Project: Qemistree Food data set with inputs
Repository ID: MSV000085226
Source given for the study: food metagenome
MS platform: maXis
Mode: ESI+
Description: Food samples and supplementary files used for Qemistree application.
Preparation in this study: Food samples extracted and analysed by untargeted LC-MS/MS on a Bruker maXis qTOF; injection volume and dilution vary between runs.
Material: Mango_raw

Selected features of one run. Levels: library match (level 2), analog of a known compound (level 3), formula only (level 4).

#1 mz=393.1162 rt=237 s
393.115	100	precursor
349.127	93	C16H22NaO7+ loss of CO2
307.118	20	C16H19O6+ loss of CH3NaO3
147.116	18
341.090	13
350.134	12
Which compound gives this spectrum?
C17H22NaO9+; most likely C17H22O9 as [M+Na]+. No structure assigned.
Ranked candidates for C17H22O9 [M+Na]+: O=C(O)CC(=O)OCC1OC(OCCc2ccccc2)C(O)C(O)C1O (in silico) 0.16 | none of these 0.84

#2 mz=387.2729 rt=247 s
205.130	100	C10H18N2NaO+
178.121	20
206.132	10
161.096	8	C11H13O+
196.129	6
207.103	5
133.101	4
223.142	3
Best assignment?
Ion formula C20H36N4NaO2+; adduct and structure open.

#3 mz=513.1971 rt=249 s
247.133	100	C15H19O3+
229.123	56	C15H17O2+
201.127	53	C14H17O+
187.110	42
173.131	21
205.124	20
219.137	19	C14H19O2+
248.136	19
163.076	17	C10H11O2+
149.097	17	C10H13O+
135.081	16	C9H11O+
153.019	10	C7H5O4+
121.065	9	C8H9O+
230.127	9
Which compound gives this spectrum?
Ion formula C24H33O12+; adduct and structure open.

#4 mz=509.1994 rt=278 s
465.211	100	C22H34NaO9+ loss of CO2
509.199	78	precursor
423.199	35	C20H32NaO8+ loss of C3H2O3
466.212	27
261.146	26	C14H22NaO3+
424.205	9
467.217	7
405.187	7	C20H30NaO7+
153.018	5	C7H5O4+
289.138	5
465.132	5
440.169	4
262.147	3
What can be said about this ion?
C23H34NaO11+; most likely C23H34O11 as [M+Na]+. No structure assigned.

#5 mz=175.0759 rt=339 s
133.064	100	C9H9O+ loss of C2H2O
105.070	74	C8H9+ loss of C3H2O2
103.056	18
115.053	16
131.050	9
105.047	5
Identity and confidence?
Ion formula C11H11O2+; adduct and structure open.
Ranked candidates for C11H12O3 [M+H-H2O]+: [4-[(1S)-1-hydroxyprop-2-enyl]phenyl] acetate, C=CC(O)c1ccc(OC(C)=O)cc1 0.18 | none of these 0.82

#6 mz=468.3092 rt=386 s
184.075	100
104.108	17
468.306	11	precursor
285.241	10	C17H33O3+
125.002	10
450.305	8
86.097	7	C5H12N+
185.074	5
What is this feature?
lysophosphatidylcholine; LPC 14:0; C22H46NO7P; [M+H]+. Branching and the place of the chain on the backbone are not determined.

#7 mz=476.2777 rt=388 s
335.259	100	C21H35O3+
336.261	27
304.267	23
95.086	8	C7H11+
135.118	7	C10H15+
311.258	6	C19H35O3+
121.101	6	C9H13+
98.983	6
120.965	5
149.134	4
173.023	4
261.222	4	C18H29O+
305.267	4
119.088	4
Best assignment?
lysophosphatidylethanolamine; LPE 18:3; C23H42NO7P; [M+H]+.

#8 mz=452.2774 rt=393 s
311.258	100	C19H35O3+
312.261	21
280.263	16	C18H34NO+
281.267	3
237.220	3
121.101	3
What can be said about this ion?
lysophosphatidylethanolamine; LPE 16:1; C21H42NO7P; [M+H]+. The chain is known only by its carbons and double bonds.

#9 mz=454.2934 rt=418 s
313.274	100	C19H37O3+
314.277	21
282.280	17	C18H36NO+
155.009	4
283.281	3
Identity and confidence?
[M+H]+ of LPE 16:0, C21H44NO7P (rule-based lipid annotation). The spectrum gives chain length, not branching or attachment site.

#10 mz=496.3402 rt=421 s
184.073	100	C5H15NO4P+
104.107	21	C5H14NO+
496.340	20	precursor
125.000	8	C2H6O4P+
185.077	7
313.274	5	C19H37O3+
86.097	4	C5H12N+
478.329	4
Identity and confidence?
Fragments are those of a lysophosphatidylcholine. Mass fits LPC 16:0, C24H50NO7P, as [M+H]+. Branching and the place of the chain on the backbone are not determined.

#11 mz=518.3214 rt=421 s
459.249	100	C21H41NaO7P+ loss of C3H9N
104.108	38	C5H14NO+
460.254	29
146.982	19	C2H5NaO4P+
313.275	17	C19H37O3+
518.320	12	precursor
314.273	6
184.071	5
415.221	5	C19H37NaO6P+
Which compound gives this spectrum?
Level 3: C24H50NO7P | [M+Na]+ | LPC 16:0 or isomer. Branching and the place of the chain on the backbone are not determined.

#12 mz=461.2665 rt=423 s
335.258	100	C21H35O3+
336.262	21
95.085	11	C7H11+
127.016	10	C2H8O4P+
155.011	10	C3H8O5P+
98.985	9	H4O4P+
109.102	8	C8H13+
135.117	7	C10H15+
201.052	7	C5H14O6P+
183.042	6	C5H12O5P+
81.070	6	C6H9+
261.221	6	C18H29O+
121.101	5	C9H13+
107.085	5	C8H11+
What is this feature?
C23H42O7P+; most likely C23H41O7P as [M+H]+. No structure assigned.
Ranked candidates for C23H41O7P [M+H]+: CCC=CCC=CCC=CCCCCCCCC(=O)OCC(O)COP(=O)(O)OCC 0.44 | CCC=CCC=CCC=CCCCCCCCC(=O)OC(CO)COP(=O)(O)OCC (in silico) 0.04 | none of these 0.52
